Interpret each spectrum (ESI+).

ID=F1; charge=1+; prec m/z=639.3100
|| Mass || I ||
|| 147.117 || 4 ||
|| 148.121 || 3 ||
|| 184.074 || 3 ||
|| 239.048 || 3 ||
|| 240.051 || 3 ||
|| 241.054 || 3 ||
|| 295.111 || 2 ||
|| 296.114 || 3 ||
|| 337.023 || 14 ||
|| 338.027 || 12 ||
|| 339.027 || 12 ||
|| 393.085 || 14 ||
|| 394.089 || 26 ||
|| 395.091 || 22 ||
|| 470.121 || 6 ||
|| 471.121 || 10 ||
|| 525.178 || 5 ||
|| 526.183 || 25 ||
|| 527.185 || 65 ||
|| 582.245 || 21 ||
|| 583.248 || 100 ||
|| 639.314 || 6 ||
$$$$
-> No confident match or formula. Eluted at 20.6 min.

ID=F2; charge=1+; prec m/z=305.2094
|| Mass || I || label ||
|| 69.033 || 3 ||  ||
|| 71.085 || 3 ||  ||
|| 81.069 || 2 || C6H9+ ||
|| 85.064 || 8 || C5H9O+ ||
|| 95.085 || 4 || C7H11+ ||
|| 99.044 || 2 || C5H7O2+ ||
|| 99.080 || 4 || C6H11O+ ||
|| 107.085 || 2 || C8H11+ ||
|| 113.059 || 4 ||  ||
|| 125.096 || 100 || C8H13O+ ||
|| 149.096 || 3 || C10H13O+ ||
|| 165.127 || 5 || C11H17O+ ||
|| 177.127 || 5 || C12H17O+ ||
|| 189.127 || 5 || C13H17O+ ||
|| 191.142 || 12 || C13H19O+ ||
|| 243.173 || 3 ||  ||
|| 245.190 || 3 ||  ||
|| 259.205 || 2 ||  ||
|| 261.185 || 4 ||  ||
|| 269.189 || 4 || C19H25O+ ||
|| 287.200 || 11 || C19H27O2+ ||
|| 305.213 || 21 || precursor ||
$$$$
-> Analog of testolactone (CC12CCC3C(CC=C4CC(=O)C=CC43C)C1CCC(=O)O2); mass difference +4.0313, +H4. Ion C19H29O3+, neutral C19H28O3. The link is tentative. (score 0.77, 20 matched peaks). Eluted at 20.2 min.

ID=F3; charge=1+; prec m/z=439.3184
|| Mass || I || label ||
|| 57.070 || 8 || C4H9+ ||
|| 109.101 || 3 ||  ||
|| 139.075 || 3 ||  ||
|| 149.132 || 3 ||  ||
|| 151.148 || 4 || C11H19+ ||
|| 167.143 || 4 ||  ||
|| 195.138 || 9 || C12H19O2+ ||
|| 243.137 || 4 ||  ||
|| 297.184 || 4 || C20H25O2+ ||
|| 299.200 || 3 ||  ||
|| 326.187 || 4 ||  ||
|| 327.195 || 6 || C21H27O3+ ||
|| 353.247 || 100 || C24H33O2+ ||
|| 354.250 || 15 ||  ||
|| 439.320 || 25 || precursor ||
$$$$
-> The ion is C29H43O3+. Eluted at 20.9 min.

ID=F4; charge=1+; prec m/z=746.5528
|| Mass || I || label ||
|| 86.096 || 3 ||  ||
|| 104.107 || 100 || C5H14NO+ ||
|| 132.102 || 35 || C6H14NO2+ ||
|| 178.107 || 6 || C7H16NO4+ ||
|| 472.363 || 5 || C26H50NO6+ ||
|| 490.317 || 2 ||  ||
|| 746.555 || 33 || precursor ||
$$$$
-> Likely formula C44H75NO8 ([M+H]+, ion C44H76NO8+). Likely class: Glycerolipids. Eluted at 20.6 min.

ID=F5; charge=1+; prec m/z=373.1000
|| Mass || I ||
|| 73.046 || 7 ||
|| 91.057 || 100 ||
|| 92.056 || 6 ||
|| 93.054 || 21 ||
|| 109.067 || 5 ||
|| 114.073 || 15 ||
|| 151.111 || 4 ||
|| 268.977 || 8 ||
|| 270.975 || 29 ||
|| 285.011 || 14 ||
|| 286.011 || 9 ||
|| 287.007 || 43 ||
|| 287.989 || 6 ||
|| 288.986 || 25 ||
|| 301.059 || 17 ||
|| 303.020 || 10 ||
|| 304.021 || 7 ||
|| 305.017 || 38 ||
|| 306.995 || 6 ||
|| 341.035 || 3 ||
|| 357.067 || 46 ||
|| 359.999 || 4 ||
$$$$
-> No annotation. Eluted at 20.9 min.

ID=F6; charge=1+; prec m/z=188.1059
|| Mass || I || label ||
|| 118.065 || 3 ||  ||
|| 140.062 || 6 ||  ||
|| 160.112 || 100 || C11H14N+ ||
|| 168.057 || 19 ||  ||
|| 188.105 || 27 || precursor ||
$$$$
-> The ion is C12H14NO+. Eluted at 20.0 min.

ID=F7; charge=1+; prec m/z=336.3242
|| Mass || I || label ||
|| 81.070 || 14 || C6H9+ ||
|| 83.085 || 14 || C6H11+ ||
|| 95.085 || 23 || C7H11+ ||
|| 97.101 || 17 || C7H13+ ||
|| 109.101 || 21 || C8H13+ ||
|| 111.116 || 11 || C8H15+ ||
|| 114.091 || 10 || C6H12NO+ ||
|| 121.101 || 10 || C9H13+ ||
|| 123.116 || 14 || C9H15+ ||
|| 128.107 || 9 || C7H14NO+ ||
|| 135.117 || 14 || C10H15+ ||
|| 137.132 || 9 || C10H17+ ||
|| 142.122 || 9 || C8H16NO+ ||
|| 149.132 || 11 || C11H17+ ||
|| 156.138 || 8 || C9H18NO+ ||
|| 161.132 || 9 || C12H17+ ||
|| 163.148 || 7 || C12H19+ ||
|| 170.154 || 7 || C10H20NO+ ||
|| 175.148 || 9 || C13H19+ ||
|| 301.288 || 49 || C22H37+ ||
|| 319.299 || 100 || C22H39O+ ||
|| 336.325 || 61 || precursor ||
$$$$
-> The ion is C22H42NO+. Eluted at 21.3 min.

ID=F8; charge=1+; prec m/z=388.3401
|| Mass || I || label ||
|| 59.049 || 3 ||  ||
|| 69.070 || 4 ||  ||
|| 81.069 || 3 ||  ||
|| 83.085 || 11 || C6H11+ ||
|| 89.059 || 11 ||  ||
|| 93.069 || 7 || C7H9+ ||
|| 95.085 || 32 || C7H11+ ||
|| 97.064 || 10 || C6H9O+ ||
|| 101.096 || 4 || C6H13O+ ||
|| 107.070 || 12 || C4H11O3+ ||
|| 107.085 || 16 || C8H11+ ||
|| 109.101 || 24 || C8H13+ ||
|| 111.080 || 4 ||  ||
|| 121.101 || 20 || C9H13+ ||
|| 125.096 || 9 || C8H13O+ ||
|| 135.116 || 100 || C10H15+ ||
|| 149.132 || 12 || C11H17+ ||
|| 151.147 || 5 || C11H19+ ||
|| 153.127 || 39 || C10H17O+ ||
|| 163.132 || 42 || C8H19O3+ ||
|| 191.179 || 19 || C14H23+ ||
|| 209.189 || 17 || C14H25O+ ||
$$$$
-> Likely formula C22H42O4 ([M+NH4]+, ion C22H46NO4+). Eluted at 20.1 min.

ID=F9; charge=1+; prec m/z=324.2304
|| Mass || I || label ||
|| 144.080 || 3 ||  ||
|| 151.111 || 19 || C10H15O+ ||
|| 171.104 || 79 || C12H13N+• ||
|| 186.127 || 100 || C13H16N+ ||
|| 193.122 || 3 ||  ||
|| 210.091 || 11 || C14H12NO+ ||
|| 282.184 || 3 ||  ||
|| 296.200 || 8 || C20H26NO+ ||
|| 309.171 || 26 ||  ||
$$$$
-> The ion is C22H30NO+. Eluted at 21.2 min.

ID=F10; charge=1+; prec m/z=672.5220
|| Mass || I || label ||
|| 57.070 || 7 || C4H9+ ||
|| 59.049 || 100 || C3H7O+ ||
|| 97.101 || 3 ||  ||
|| 99.081 || 2 ||  ||
|| 101.096 || 4 ||  ||
|| 115.076 || 3 ||  ||
|| 115.111 || 43 || C7H15O+ ||
|| 117.091 || 31 || C6H13O2+ ||
|| 135.102 || 2 ||  ||
|| 173.153 || 58 || C10H21O2+ ||
|| 175.133 || 3 ||  ||
$$$$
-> Likely formula C34H70O11 ([M+NH4]+, ion C34H74NO11+). Eluted at 19.9 min.
Ranked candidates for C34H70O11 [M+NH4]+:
- CCCCOC(C)COC(C)COC(C)COC(C)COC(C)COC(C)COC(C)COC(C)COC(C)COC(C)CO: 0.20
- CCCCOCC(C)OCC(C)OCC(C)OCC(C)OCC(C)OCC(C)OCC(C)OCC(C)OCC(C)OCC(C)O (in silico): 0.18
- none of these: 0.62

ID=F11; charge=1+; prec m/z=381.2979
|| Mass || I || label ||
|| 69.070 || 64 || C5H9+ ||
|| 81.069 || 94 || C6H9+ ||
|| 83.085 || 78 || C6H11+ ||
|| 95.085 || 85 || C7H11+ ||
|| 97.101 || 63 || C7H13+ ||
|| 109.101 || 100 || C8H13+ ||
|| 111.117 || 29 || C8H15+ ||
|| 121.101 || 61 || C9H13+ ||
|| 123.117 || 49 || C9H15+ ||
|| 125.096 || 37 || C8H13O+ ||
|| 135.116 || 93 || C10H15+ ||
|| 145.101 || 31 || C11H13+ ||
|| 149.132 || 41 || C11H17+ ||
|| 151.111 || 27 || C10H15O+ ||
|| 163.148 || 29 || C12H19+ ||
|| 172.112 || 91 ||  ||
|| 247.241 || 45 || C18H31+ ||
|| 264.150 || 56 ||  ||
|| 265.251 || 73 || C18H33O+ ||
|| 279.157 || 52 ||  ||
|| 363.229 || 31 ||  ||
|| 363.269 || 31 ||  ||
$$$$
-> The ion is C23H41O4+. Eluted at 21.2 min.

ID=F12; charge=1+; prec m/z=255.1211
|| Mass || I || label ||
|| 59.049 || 15 || C3H7O+ ||
|| 87.044 || 3 ||  ||
|| 93.069 || 5 || C7H9+ ||
|| 105.069 || 5 || C8H9+ ||
|| 117.054 || 100 || C5H9O3+ ||
|| 121.064 || 26 || C8H9O+ ||
|| 121.101 || 2 ||  ||
|| 123.080 || 3 ||  ||
|| 133.064 || 16 || C9H9O+ ||
|| 135.080 || 8 || C9H11O+ ||
|| 149.060 || 2 ||  ||
|| 149.096 || 9 || C10H13O+ ||
$$$$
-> The ion is C13H19O5+. Eluted at 20.2 min.

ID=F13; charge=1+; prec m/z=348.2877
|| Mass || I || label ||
|| 71.085 || 4 ||  ||
|| 81.069 || 4 || C6H9+ ||
|| 95.085 || 7 || C7H11+ ||
|| 99.080 || 5 || C6H11O+ ||
|| 121.100 || 4 || C9H13+ ||
|| 133.101 || 5 || C10H13+ ||
|| 135.116 || 4 ||  ||
|| 149.096 || 4 ||  ||
|| 151.111 || 42 || C10H15O+ ||
|| 193.049 || 8 ||  ||
|| 210.185 || 7 || C13H24NO+ ||
|| 215.179 || 6 || C16H23+ ||
|| 233.189 || 24 || C16H25O+ ||
|| 240.195 || 10 || C14H26NO2+ ||
|| 250.216 || 4 ||  ||
|| 263.200 || 6 || C17H27O2+ ||
|| 275.199 || 8 || C18H27O2+ ||
|| 303.267 || 9 || C21H35O+ ||
|| 313.251 || 6 || C22H33O+ ||
|| 316.171 || 8 ||  ||
|| 331.262 || 100 || C22H35O2+ ||
|| 348.290 || 32 || precursor ||
$$$$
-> The ion is C22H38NO2+. Eluted at 20.6 min.

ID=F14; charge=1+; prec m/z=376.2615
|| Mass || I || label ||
|| 158.096 || 1 ||  ||
|| 277.145 || 3 ||  ||
|| 302.188 || 1 ||  ||
|| 304.169 || 5 || C21H22NO+ ||
|| 306.185 || 2 || C21H24NO+ ||
|| 309.136 || 1 ||  ||
|| 319.192 || 21 || C22H25NO+• ||
|| 320.200 || 10 || C22H26NO+ ||
|| 334.214 || 1 ||  ||
|| 344.235 || 1 ||  ||
|| 346.216 || 8 || C24H28NO+ ||
|| 348.268 || 1 ||  ||
|| 351.182 || 9 ||  ||
|| 360.229 || 1 ||  ||
|| 361.239 || 40 || C25H31NO+• ||
|| 376.263 || 100 || precursor ||
$$$$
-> The ion is C26H34NO+. Eluted at 20.8 min.

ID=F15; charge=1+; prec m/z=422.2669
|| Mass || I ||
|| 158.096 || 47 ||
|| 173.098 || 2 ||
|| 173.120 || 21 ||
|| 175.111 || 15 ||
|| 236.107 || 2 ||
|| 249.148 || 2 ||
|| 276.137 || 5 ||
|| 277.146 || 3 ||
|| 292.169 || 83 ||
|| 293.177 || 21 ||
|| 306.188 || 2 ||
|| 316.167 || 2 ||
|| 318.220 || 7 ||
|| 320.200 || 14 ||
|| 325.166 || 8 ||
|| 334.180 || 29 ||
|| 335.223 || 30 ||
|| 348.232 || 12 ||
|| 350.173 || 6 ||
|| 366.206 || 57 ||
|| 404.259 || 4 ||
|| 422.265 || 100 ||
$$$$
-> No annotation. Eluted at 19.9 min.

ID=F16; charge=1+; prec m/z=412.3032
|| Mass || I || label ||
|| 57.070 || 3 ||  ||
|| 59.049 || 3 ||  ||
|| 71.085 || 13 || C5H11+ ||
|| 85.101 || 19 || C6H13+ ||
|| 117.054 || 100 || C5H9O3+ ||
|| 121.064 || 6 || C8H9O+ ||
|| 133.064 || 7 || C9H9O+ ||
|| 135.080 || 4 ||  ||
|| 149.059 || 3 ||  ||
|| 149.096 || 15 || C10H13O+ ||
|| 161.081 || 2 ||  ||
|| 165.091 || 4 || C10H13O2+ ||
|| 177.090 || 17 || C11H13O2+ ||
|| 255.122 || 24 || C13H19O5+ ||
|| 261.220 || 4 || C18H29O+ ||
$$$$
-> Likely formula C23H38O5 ([M+NH4]+, ion C23H42NO5+). Eluted at 20.4 min.

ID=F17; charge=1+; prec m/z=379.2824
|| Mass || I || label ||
|| 69.070 || 4 || C5H9+ ||
|| 81.070 || 3 ||  ||
|| 95.086 || 3 ||  ||
|| 101.096 || 5 || C6H13O+ ||
|| 107.085 || 4 ||  ||
|| 109.101 || 3 ||  ||
|| 121.101 || 3 ||  ||
|| 135.081 || 3 ||  ||
|| 135.117 || 4 ||  ||
|| 147.117 || 4 ||  ||
|| 149.132 || 5 || C11H17+ ||
|| 165.128 || 3 ||  ||
|| 177.127 || 10 || C12H17O+ ||
|| 181.158 || 4 ||  ||
|| 191.143 || 4 || C13H19O+ ||
|| 197.154 || 3 ||  ||
|| 209.153 || 22 || C13H21O2+ ||
|| 263.200 || 13 || C17H27O2+ ||
|| 291.195 || 5 || C18H27O3+ ||
|| 319.260 || 3 ||  ||
|| 329.247 || 4 ||  ||
|| 347.257 || 100 || C22H35O3+ ||
$$$$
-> The ion is C23H39O4+. Eluted at 19.9 min.

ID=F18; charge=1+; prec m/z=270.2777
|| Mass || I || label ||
|| 57.069 || 1 || C4H9+ ||
|| 71.085 || 4 || C5H11+ ||
|| 158.153 || 22 || C9H20NO+ ||
|| 270.278 || 100 || precursor ||
$$$$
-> Likely formula C17H35NO ([M+H]+, ion C17H36NO+). Eluted at 20.5 min.
Ranked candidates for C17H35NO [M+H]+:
- N,N-bis(2-ethylhexyl)formamide, CCCCC(CC)CN(C=O)CC(CC)CCCC: 0.28
- N,N-dioctylformamide, CCCCCCCCN(C=O)CCCCCCCC: 0.06
- N-octylnonanamide, CCCCCCCCNC(=O)CCCCCCCC: 0.04
- none of these: 0.62

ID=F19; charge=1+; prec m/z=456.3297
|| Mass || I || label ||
|| 59.049 || 3 ||  ||
|| 71.085 || 8 || C5H11+ ||
|| 85.101 || 12 || C6H13+ ||
|| 87.044 || 6 || C4H7O2+ ||
|| 117.054 || 100 || C5H9O3+ ||
|| 121.064 || 8 || C8H9O+ ||
|| 135.080 || 2 ||  ||
|| 147.080 || 2 ||  ||
|| 149.095 || 2 ||  ||
|| 153.090 || 2 ||  ||
|| 156.138 || 11 || C9H18NO+ ||
|| 161.080 || 3 ||  ||
|| 165.090 || 17 || C10H13O2+ ||
|| 201.148 || 5 || C11H21O3+ ||
|| 221.116 || 4 || C13H17O3+ ||
|| 229.179 || 9 || C13H25O3+ ||
|| 261.221 || 8 || C18H29O+ ||
|| 288.181 || 4 || C14H26NO5+ ||
|| 299.148 || 6 || C15H23O6+ ||
|| 305.247 || 11 || C20H33O2+ ||
$$$$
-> The ion is C25H46NO6+. Eluted at 20.4 min.

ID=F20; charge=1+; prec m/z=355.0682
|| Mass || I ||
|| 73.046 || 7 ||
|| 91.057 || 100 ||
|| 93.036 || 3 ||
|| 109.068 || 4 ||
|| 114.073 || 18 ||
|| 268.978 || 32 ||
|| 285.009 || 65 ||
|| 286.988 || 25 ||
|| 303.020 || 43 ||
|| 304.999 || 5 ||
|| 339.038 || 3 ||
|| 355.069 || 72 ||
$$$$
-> Unknown. Eluted at 21.5 min.

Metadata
Source given for the study: environmental samples
Instrument: LTQ Orbitrap Elite
Sample: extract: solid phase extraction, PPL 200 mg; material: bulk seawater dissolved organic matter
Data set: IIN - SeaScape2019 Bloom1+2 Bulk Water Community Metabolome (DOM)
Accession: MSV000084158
